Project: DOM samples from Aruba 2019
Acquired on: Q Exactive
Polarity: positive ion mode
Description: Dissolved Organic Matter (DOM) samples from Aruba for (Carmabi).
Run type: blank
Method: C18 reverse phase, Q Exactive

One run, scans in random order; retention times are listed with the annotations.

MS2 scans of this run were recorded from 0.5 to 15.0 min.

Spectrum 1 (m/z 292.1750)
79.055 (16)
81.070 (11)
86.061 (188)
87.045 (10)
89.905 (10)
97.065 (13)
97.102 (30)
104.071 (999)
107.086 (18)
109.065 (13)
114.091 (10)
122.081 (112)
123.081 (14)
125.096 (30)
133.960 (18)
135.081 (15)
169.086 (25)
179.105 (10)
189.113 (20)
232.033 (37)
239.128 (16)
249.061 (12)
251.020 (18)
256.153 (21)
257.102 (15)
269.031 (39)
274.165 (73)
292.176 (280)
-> Likely formula C13H25NO6 ([M+H]+, ion C13H26NO6+). (p = 0.96). tR 3.76 min.
Assigned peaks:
- 292.176 = C13H26NO6+ (precursor)
- 274.165 = C13H24NO5+ (loss of H2O)
- 122.081 = C4H12NO3+
- 104.071 = C4H10NO2+
- 86.061 = C4H8NO+
Candidates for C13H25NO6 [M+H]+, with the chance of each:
- O=C(O)CCCCCCCC(=O)NC(CO)(CO)CO (in silico), p=0.20
- none of these, p=0.80

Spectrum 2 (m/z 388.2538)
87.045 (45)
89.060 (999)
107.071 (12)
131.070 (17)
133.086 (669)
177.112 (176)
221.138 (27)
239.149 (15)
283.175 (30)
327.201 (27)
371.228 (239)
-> Best structure, with high confidence: Octaethylene glycol, OCCOCCOCCOCCOCCOCCOCCOCCO (C16H34O9, [M+NH4]+). (p = 0.91). tR 3.53 min.
Assigned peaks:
- 371.228 = C16H35O9+ (loss of NH3)
- 177.112 = C8H17O4+
- 133.086 = C6H13O3+
- 89.060 = C4H9O2+
- 87.045 = C4H7O2+
Candidates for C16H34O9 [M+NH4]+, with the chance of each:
- Octaethylene glycol, OCCOCCOCCOCCOCCOCCOCCOCCO, p=0.91
- none of these, p=0.09

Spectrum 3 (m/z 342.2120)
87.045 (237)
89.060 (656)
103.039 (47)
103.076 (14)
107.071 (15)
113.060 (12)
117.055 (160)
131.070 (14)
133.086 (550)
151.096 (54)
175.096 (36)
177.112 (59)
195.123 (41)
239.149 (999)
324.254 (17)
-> Likely formula C14H28O8 ([M+NH4]+, ion C14H32NO8+). (p = 0.85). tR 3.69 min.
Assigned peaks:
- 239.149 = C10H23O6+
- 195.123 = C8H19O5+
- 177.112 = C8H17O4+
- 151.096 = C6H15O4+
- 133.086 = C6H13O3+
- 117.055 = C5H9O3+
- 103.039 = C4H7O3+
- 89.060 = C4H9O2+
- 87.045 = C4H7O2+
Candidates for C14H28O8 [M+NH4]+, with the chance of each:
- COC(=O)CCOCCOCCOCCOCCOCCO, p=0.05
- CC(C)(OCCOCCOCCOCCOCCO)C(=O)O (in silico), p=0.04
- formylmethyl hexaethylene glycol, O=CCOCCOCCOCCOCCOCCOCCO, p=0.03
- none of these, p=0.88

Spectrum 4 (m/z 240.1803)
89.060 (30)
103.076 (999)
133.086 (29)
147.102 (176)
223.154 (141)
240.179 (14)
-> Best structure, with high confidence: Tetraglyme, COCCOCCOCCOCCOC (C10H22O5, [M+NH4]+). (p = 0.97). tR 3.64 min.
Assigned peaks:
- 240.179 = C10H26NO5+ (precursor)
- 223.154 = C10H23O5+ (loss of NH3)
- 147.102 = C7H15O3+ (loss of C3H11NO2)
- 103.076 = C5H11O2+
Candidates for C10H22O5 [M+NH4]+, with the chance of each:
- Tetraglyme, COCCOCCOCCOCCOC, p=0.97
- none of these, p=0.03

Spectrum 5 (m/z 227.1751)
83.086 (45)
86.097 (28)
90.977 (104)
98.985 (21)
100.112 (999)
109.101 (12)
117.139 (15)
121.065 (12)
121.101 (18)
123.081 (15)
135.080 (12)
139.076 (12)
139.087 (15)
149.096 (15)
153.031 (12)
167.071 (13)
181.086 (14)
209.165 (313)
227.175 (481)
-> Composition C12H23N2O2+; not identified further. (p = 1.00). tR 3.04 min.
Assigned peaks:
- 227.175 = C12H23N2O2+ (precursor)
- 209.165 = C12H21N2O+ (loss of H2O)
- 100.112 = C6H14N+
- 83.086 = C6H11+

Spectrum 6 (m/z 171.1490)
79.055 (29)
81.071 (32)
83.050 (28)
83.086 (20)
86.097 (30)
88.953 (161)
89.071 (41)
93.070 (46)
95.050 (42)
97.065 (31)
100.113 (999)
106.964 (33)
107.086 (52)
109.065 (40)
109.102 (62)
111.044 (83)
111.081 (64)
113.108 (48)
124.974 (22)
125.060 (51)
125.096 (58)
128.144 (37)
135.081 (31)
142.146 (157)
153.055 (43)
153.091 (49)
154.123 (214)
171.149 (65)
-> Composition C9H19N2O+; not identified further. (p = 0.94). tR 3.02 min.
Assigned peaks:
- 171.149 = C9H19N2O+ (precursor)
- 154.123 = C9H16NO+ (loss of NH3)
- 125.096 = C8H13O+ (loss of CH6N2)
- 113.108 = C6H13N2+ (loss of C3H6O)
- 111.081 = C7H11O+ (loss of C2H8N2)
- 109.102 = C8H13+ (loss of CH6N2O)
- 107.086 = C8H11+ (loss of CH8N2O)
- 100.113 = C6H14N+ (loss of C3H5NO)
- 93.070 = C7H9+ (loss of C2H10N2O)
- 89.071 = C3H9N2O+ (loss of C6H10)

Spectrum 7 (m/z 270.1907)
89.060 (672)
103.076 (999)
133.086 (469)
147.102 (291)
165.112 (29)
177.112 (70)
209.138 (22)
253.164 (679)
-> Best structure, with high confidence: 2,5,8,11,14-Pentaoxahexadecan-16-ol, COCCOCCOCCOCCOCCO (C11H24O6, [M+NH4]+). (p = 0.95). tR 3.29 min.
Assigned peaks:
- 253.164 = C11H25O6+ (loss of NH3)
- 177.112 = C8H17O4+ (loss of C3H11NO2)
- 147.102 = C7H15O3+
- 133.086 = C6H13O3+
- 103.076 = C5H11O2+
- 89.060 = C4H9O2+
Candidates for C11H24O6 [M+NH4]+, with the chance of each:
- 2,5,8,11,14-Pentaoxahexadecan-16-ol, COCCOCCOCCOCCOCCO, p=0.95
- none of these, p=0.05

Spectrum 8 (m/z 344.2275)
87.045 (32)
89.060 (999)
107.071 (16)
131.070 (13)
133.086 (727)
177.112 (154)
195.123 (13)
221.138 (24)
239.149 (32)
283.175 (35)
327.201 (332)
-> Best structure, with high confidence: heptaethylene glycol, OCCOCCOCCOCCOCCOCCOCCO (C14H30O8, [M+NH4]+). (p = 0.96). tR 2.95 min.
Assigned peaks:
- 327.201 = C14H31O8+ (loss of NH3)
- 177.112 = C8H17O4+
- 133.086 = C6H13O3+
- 89.060 = C4H9O2+
Candidates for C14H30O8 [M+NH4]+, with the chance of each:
- heptaethylene glycol, OCCOCCOCCOCCOCCOCCOCCO, p=0.96
- none of these, p=0.04

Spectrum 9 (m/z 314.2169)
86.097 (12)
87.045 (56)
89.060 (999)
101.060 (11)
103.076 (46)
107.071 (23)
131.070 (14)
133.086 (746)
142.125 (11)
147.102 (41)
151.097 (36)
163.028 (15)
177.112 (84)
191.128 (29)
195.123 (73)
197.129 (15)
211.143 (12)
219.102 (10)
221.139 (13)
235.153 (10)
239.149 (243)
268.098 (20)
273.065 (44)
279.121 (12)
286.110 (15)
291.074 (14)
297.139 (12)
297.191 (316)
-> Likely formula C13H28O7 ([M+NH4]+, ion C13H32NO7+). (p = 0.99). tR 3.33 min.
Assigned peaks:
- 297.191 = C13H29O7+ (loss of NH3)
- 239.149 = C10H23O6+ (loss of C3H9NO)
- 195.123 = C8H19O5+
- 147.102 = C7H15O3+
- 133.086 = C6H13O3+
- 103.076 = C5H11O2+
- 89.060 = C4H9O2+
- 87.045 = C4H7O2+
Candidates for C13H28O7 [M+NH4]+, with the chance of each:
- hexaethylene glycol monomethyl ether, COCCOCCOCCOCCOCCOCCO, p=0.30
- OCCCOCCOCCOCCOCCOCCO, p=0.25
- CC(O)COCCOCCOCCOCCOCCO, p=0.07
- none of these, p=0.38

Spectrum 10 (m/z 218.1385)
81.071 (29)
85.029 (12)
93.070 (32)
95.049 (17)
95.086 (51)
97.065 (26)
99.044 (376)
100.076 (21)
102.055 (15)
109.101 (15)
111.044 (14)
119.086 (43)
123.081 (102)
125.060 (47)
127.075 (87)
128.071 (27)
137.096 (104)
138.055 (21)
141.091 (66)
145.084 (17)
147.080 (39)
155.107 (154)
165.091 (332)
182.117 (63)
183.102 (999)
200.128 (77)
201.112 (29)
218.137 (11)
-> Composition C10H20NO4+; not identified further. (p = 1.00). tR 3.14 min.
Assigned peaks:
- 218.137 = C10H20NO4+ (precursor)
- 200.128 = C10H18NO3+ (loss of H2O)
- 183.102 = C10H15O3+ (loss of H2O + NH3)
- 182.117 = C10H16NO2+ (loss of 2 H2O)
- 165.091 = C10H13O2+ (loss of 2 H2O + NH3)
- 155.107 = C9H15O2+ (loss of CH5NO2)
- 141.091 = C8H13O2+ (loss of C2H7NO2)
- 137.096 = C9H13O+ (loss of CH7NO3)
- 127.075 = C7H11O2+ (loss of C3H9NO2)
- 125.060 = C7H9O2+ (loss of C3H11NO2)
- 123.081 = C8H11O+ (loss of C2H9NO3)
- 119.086 = C9H11+ (loss of CH9NO4)
- 99.044 = C5H7O2+
- 95.086 = C7H11+

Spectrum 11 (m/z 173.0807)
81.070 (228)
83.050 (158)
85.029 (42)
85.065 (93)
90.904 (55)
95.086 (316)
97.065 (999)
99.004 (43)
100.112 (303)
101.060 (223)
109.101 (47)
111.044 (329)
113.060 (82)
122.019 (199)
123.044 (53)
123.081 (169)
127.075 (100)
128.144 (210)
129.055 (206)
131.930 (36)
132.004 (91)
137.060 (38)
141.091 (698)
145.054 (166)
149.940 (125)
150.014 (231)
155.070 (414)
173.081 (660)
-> Composition C8H13O4+; not identified further. May be an in-source fragment. (p = 1.00). tR 3.44 min.
Assigned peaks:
- 173.081 = C8H13O4+ (precursor)
- 155.070 = C8H11O3+ (loss of H2O)
- 129.055 = C6H9O3+ (loss of C2H4O)
- 127.075 = C7H11O2+ (loss of CH2O2)
- 123.044 = C7H7O2+ (loss of CH6O2)
- 113.060 = C6H9O2+ (loss of C2H4O2)
- 111.044 = C6H7O2+ (loss of C2H6O2)
- 101.060 = C5H9O2+ (loss of C3H4O2)
- 97.065 = C6H9O+ (loss of C2H4O3)
- 95.086 = C7H11+ (loss of CH2O4)
- 85.065 = C5H9O+ (loss of C3H4O3)
- 85.029 = C4H5O2+ (loss of C4H8O2)
- 83.050 = C5H7O+ (loss of C3H6O3)
- 81.070 = C6H9+ (loss of C2H4O4)

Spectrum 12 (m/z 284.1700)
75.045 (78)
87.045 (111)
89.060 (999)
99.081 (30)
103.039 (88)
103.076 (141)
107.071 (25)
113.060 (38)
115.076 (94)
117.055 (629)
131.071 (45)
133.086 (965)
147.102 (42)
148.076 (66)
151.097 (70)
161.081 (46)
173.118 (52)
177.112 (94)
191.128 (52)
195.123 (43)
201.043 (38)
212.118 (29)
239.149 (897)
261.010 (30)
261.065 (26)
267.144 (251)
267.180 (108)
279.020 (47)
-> Likely formula C11H22O7 ([M+NH4]+, ion C11H26NO7+). (p = 0.97). tR 3.26 min.
Assigned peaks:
- 267.144 = C11H23O7+ (loss of NH3)
- 239.149 = C10H23O6+ (loss of CH3NO)
- 195.123 = C8H19O5+ (loss of C3H7NO2)
- 191.128 = C9H19O4+ (loss of C2H7NO3)
- 177.112 = C8H17O4+
- 173.118 = C9H17O3+
- 151.097 = C6H15O4+
- 147.102 = C7H15O3+
- 133.086 = C6H13O3+
- 131.071 = C6H11O3+
- 117.055 = C5H9O3+
- 115.076 = C6H11O2+
- 103.076 = C5H11O2+
- 103.039 = C4H7O3+
- 89.060 = C4H9O2+
- 87.045 = C4H7O2+
- 75.045 = C3H7O2+
Candidates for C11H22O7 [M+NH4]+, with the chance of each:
- O=COCCOCCOCCOCCOCCO (in silico), p=0.10
- COC(=O)COCCOCCOCCOCCO, p=0.04
- none of these, p=0.86
